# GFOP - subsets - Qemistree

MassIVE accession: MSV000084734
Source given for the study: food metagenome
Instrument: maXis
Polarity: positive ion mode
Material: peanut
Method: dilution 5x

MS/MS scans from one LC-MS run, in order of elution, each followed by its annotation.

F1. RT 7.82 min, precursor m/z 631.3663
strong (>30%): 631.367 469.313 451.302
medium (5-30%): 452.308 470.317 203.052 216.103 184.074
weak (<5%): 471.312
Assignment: Likely formula C30H56O12 ([M+Na]+, ion C30H56NaO12+).
Peak assignments: m/z 184.074 C9H12O4+• | m/z 451.302 C24H44NaO6+ loss of C6H12O6 | m/z 469.313 C24H46NaO7+ loss of C6H10O5 | m/z 471.312 C29H43O5+ loss of CH13NaO7 | m/z 631.367 C30H56NaO12+ (precursor)
Candidates for C30H56O12 [M+Na]+, with the chance of each: CCCCCCCCCCCCCCCCCC(=O)OCC1(OC2OC(CO)C(O)C(O)C2O)OC(CO)C(O)C1O, p=0.07 | CCCCCCCCCCCCCCCCCC(=O)OCC1OC(OC2(CO)OC(CO)C(O)C2O)C(O)C(O)C1O, p=0.05 | CCCCCCCCCCCCCCCCCC(=O)OCC1OC(OC2OC(CO)C(O)C(O)C2O)C(O)C(O)C1O, p=0.05 | CCCCCCCCCCCCCCCCCC(=O)OC1C(O)C(CO)OC1(CO)OC1OC(CO)C(O)C(O)C1O, p=0.04 | not listed, p=0.79

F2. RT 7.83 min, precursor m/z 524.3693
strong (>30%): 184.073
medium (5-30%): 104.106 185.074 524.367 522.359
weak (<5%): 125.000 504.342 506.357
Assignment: LPC 18:0, C26H54NO7P, [M+H]+; lysophosphatidylcholine by its class-specific fragments.
Peak assignments: m/z 125.000 C2H6O4P+ | m/z 184.073 C5H15NO4P+ | m/z 524.367 C26H55NO7P+ (precursor)

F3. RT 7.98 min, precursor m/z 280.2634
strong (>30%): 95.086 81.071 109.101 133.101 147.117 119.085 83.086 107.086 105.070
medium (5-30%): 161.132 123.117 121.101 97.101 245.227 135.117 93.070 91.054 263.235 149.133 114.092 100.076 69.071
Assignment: The ion is C18H34NO+. Class: Fatty Acyls.
Peak assignments: m/z 81.071 C6H9+ loss of C12H25NO | m/z 83.086 C6H11+ loss of C12H23NO | m/z 91.054 C7H7+ loss of C11H27NO | m/z 93.070 C7H9+ loss of C11H25NO | m/z 95.086 C7H11+ loss of C11H23NO | m/z 97.101 C7H13+ loss of C11H21NO | m/z 100.076 C5H10NO+ loss of C13H24 | m/z 105.070 C8H9+ loss of C10H25NO | m/z 107.086 C8H11+ loss of C10H23NO | m/z 109.101 C8H13+ loss of C10H21NO | m/z 114.092 C6H12NO+ loss of C12H22 | m/z 119.085 C9H11+ loss of C9H23NO | m/z 121.101 C9H13+ loss of C9H21NO | m/z 123.117 C9H15+ loss of C9H19NO | m/z 133.101 C10H13+ loss of C8H21NO | m/z 135.117 C10H15+ loss of C8H19NO | m/z 147.117 C11H15+ loss of C7H19NO | m/z 149.133 C11H17+ loss of C7H17NO | m/z 245.227 C18H29+ loss of H2O + NH3

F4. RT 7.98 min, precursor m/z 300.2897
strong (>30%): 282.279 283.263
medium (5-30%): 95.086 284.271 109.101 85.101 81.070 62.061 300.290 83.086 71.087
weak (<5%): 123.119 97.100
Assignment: C18H37NO2, [M+H]+: Palmitoylethanolamide or an isomer (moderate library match). CCCCCCCCCCCCCCCC(=O)NCCO The spectrum does not place double bonds or branches. Belongs to Organic acids and derivatives > Carboximidic acids and derivatives.
Peak assignments: m/z 85.101 C6H13+ | m/z 97.100 C7H13+ | m/z 282.279 C18H36NO+ loss of H2O | m/z 283.263 C18H35O2+ loss of NH3 | m/z 300.290 C18H38NO2+ (precursor)

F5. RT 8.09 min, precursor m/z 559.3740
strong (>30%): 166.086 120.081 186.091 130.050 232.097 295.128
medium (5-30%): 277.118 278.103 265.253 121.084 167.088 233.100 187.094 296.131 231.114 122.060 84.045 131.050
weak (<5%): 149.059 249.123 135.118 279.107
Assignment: Likely formula C32H50N2O6 ([M+H]+, ion C32H51N2O6+). Class: Carboxylic acids and derivatives.
Peak assignments: m/z 84.045 C4H6NO+ | m/z 120.081 C8H10N+ | m/z 122.060 C7H8NO+ | m/z 130.050 C5H8NO3+ | m/z 131.050 C9H7O+ | m/z 149.059 C9H9O2+ | m/z 166.086 C9H12NO2+ | m/z 186.091 C12H12NO+ | m/z 231.114 C13H15N2O2+ | m/z 232.097 C13H14NO3+ | m/z 249.123 C13H17N2O3+ | m/z 265.253 C18H33O+ | m/z 277.118 C14H17N2O4+ | m/z 278.103 C14H16NO5+ | m/z 295.128 C14H19N2O5+
Candidates for C32H50N2O6 [M+H]+, with the chance of each: CCCCCCCCC=CCCCCCCCC(=O)NC(CCC(=O)NC(Cc1ccccc1)C(=O)O)C(=O)O (in silico), p=0.22 | not listed, p=0.78

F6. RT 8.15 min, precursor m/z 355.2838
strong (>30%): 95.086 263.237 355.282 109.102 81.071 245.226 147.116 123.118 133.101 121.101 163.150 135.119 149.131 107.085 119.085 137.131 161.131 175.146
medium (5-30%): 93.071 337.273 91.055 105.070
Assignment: C21H38O4, seen as [M+H]+: MG 18:2. Double-bond position and branching are not determined. Compound class: monoacylglycerol.
Peak assignments: m/z 81.071 C6H9+ | m/z 91.055 C7H7+ | m/z 95.086 C7H11+ | m/z 105.070 C8H9+ | m/z 107.085 C8H11+ | m/z 109.102 C8H13+ | m/z 119.085 C9H11+ | m/z 121.101 C9H13+ | m/z 123.118 C9H15+ | m/z 133.101 C10H13+ | m/z 147.116 C11H15+ | m/z 245.226 C18H29+ loss of C3H10O4 | m/z 263.237 C18H31O+ loss of C3H8O3 | m/z 337.273 C21H37O3+ loss of H2O | m/z 355.282 C21H39O4+ (precursor)

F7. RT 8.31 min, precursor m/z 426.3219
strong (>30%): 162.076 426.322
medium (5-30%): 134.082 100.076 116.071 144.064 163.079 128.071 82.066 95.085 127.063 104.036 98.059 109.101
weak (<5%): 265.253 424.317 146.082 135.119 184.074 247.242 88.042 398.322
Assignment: Tentative composition C24H44NO5+.
Peak assignments: m/z 95.085 C7H11+ | m/z 98.059 C5H8NO+ | m/z 100.076 C5H10NO+ | m/z 109.101 C8H13+ | m/z 116.071 C5H10NO2+ | m/z 128.071 C6H10NO2+ | m/z 134.082 C5H12NO3+ | m/z 162.076 C6H12NO4+ | m/z 265.253 C18H33O+ loss of C6H11NO4

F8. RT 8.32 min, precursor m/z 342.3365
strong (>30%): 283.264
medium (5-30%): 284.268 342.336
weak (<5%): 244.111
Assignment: The ion is C21H44NO2+. Class: Organonitrogen compounds.
Peak assignments: m/z 283.264 C18H35O2+ loss of C3H9N | m/z 342.336 C21H44NO2+ (precursor)

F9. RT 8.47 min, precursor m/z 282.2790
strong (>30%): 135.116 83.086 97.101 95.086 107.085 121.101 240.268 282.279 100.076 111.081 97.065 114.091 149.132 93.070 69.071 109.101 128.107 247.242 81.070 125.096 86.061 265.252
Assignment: The ion is C18H36NO+. Class: Fatty Acyls.
Peak assignments: m/z 81.070 C6H9+ | m/z 83.086 C6H11+ loss of C12H25NO | m/z 86.061 C4H8NO+ loss of C14H28 | m/z 93.070 C7H9+ loss of C11H27NO | m/z 95.086 C7H11+ loss of C11H25NO | m/z 97.065 C6H9O+ loss of C12H27N | m/z 97.101 C7H13+ loss of C11H23NO | m/z 100.076 C5H10NO+ loss of C13H26 | m/z 107.085 C8H11+ loss of C10H25NO | m/z 109.101 C8H13+ loss of C10H23NO | m/z 111.081 C7H11O+ loss of C11H25N | m/z 114.091 C6H12NO+ loss of C12H24 | m/z 121.101 C9H13+ loss of C9H23NO | m/z 125.096 C8H13O+ loss of C10H23N | m/z 128.107 C7H14NO+ loss of C11H22 | m/z 135.116 C10H15+ loss of C8H21NO | m/z 149.132 C11H17+ loss of C7H19NO | m/z 240.268 C16H34N+ loss of C2H2O | m/z 247.242 C18H31+ loss of H2O + NH3 | m/z 265.252 C18H33O+ loss of NH3 | m/z 282.279 C18H36NO+ (precursor)

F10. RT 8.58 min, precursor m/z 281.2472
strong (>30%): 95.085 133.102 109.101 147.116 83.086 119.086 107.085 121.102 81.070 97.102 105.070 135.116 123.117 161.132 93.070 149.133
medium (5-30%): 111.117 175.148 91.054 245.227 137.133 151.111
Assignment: The ion is C18H33O2+. Class: Fatty Acyls.
Peak assignments: m/z 81.070 C6H9+ | m/z 83.086 C6H11+ loss of C12H22O2 | m/z 91.054 C7H7+ loss of C11H26O2 | m/z 93.070 C7H9+ loss of C11H24O2 | m/z 95.085 C7H11+ loss of C11H22O2 | m/z 97.102 C7H13+ loss of C11H20O2 | m/z 105.070 C8H9+ loss of C10H24O2 | m/z 107.085 C8H11+ loss of C10H22O2 | m/z 109.101 C8H13+ loss of C10H20O2 | m/z 111.117 C8H15+ loss of C10H18O2 | m/z 119.086 C9H11+ loss of C9H22O2 | m/z 121.102 C9H13+ loss of C9H20O2 | m/z 123.117 C9H15+ loss of C9H18O2 | m/z 133.102 C10H13+ loss of C8H20O2 | m/z 135.116 C10H15+ loss of C8H18O2 | m/z 137.133 C10H17+ loss of C8H16O2 | m/z 147.116 C11H15+ loss of C7H18O2 | m/z 149.133 C11H17+ loss of C7H16O2 | m/z 151.111 C10H15O+ loss of C8H18O | m/z 245.227 C18H29+ loss of 2 H2O

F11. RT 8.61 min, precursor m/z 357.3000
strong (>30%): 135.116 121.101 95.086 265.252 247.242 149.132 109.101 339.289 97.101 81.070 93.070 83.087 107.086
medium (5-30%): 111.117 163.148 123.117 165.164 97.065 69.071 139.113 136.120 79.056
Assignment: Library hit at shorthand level: MG 18:1 | C21H40O4 | [M+H]+. Compound class: monoacylglycerol.
Peak assignments: m/z 81.070 C6H9+ | m/z 93.070 C7H9+ | m/z 95.086 C7H11+ | m/z 97.065 C6H9O+ | m/z 97.101 C7H13+ | m/z 107.086 C8H11+ | m/z 109.101 C8H13+ | m/z 111.117 C8H15+ | m/z 121.101 C9H13+ | m/z 123.117 C9H15+ | m/z 135.116 C10H15+ | m/z 149.132 C11H17+ | m/z 163.148 C12H19+ loss of C9H22O4 | m/z 165.164 C12H21+ loss of C9H20O4 | m/z 247.242 C18H31+ loss of C3H10O4 | m/z 265.252 C18H33O+ loss of C3H8O3 | m/z 339.289 C21H39O3+ loss of H2O

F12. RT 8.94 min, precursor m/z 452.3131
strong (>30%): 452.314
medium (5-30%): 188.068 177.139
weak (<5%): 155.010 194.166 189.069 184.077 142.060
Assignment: Likely formula C27H43NO3 ([M+Na]+, ion C27H43NNaO3+). Class: Carboxylic acids and derivatives. Another ion of the same compound would help confirm this.
Peak assignments: m/z 188.068 C9H11NNaO2+ | m/z 452.314 C27H43NNaO3+ (precursor)
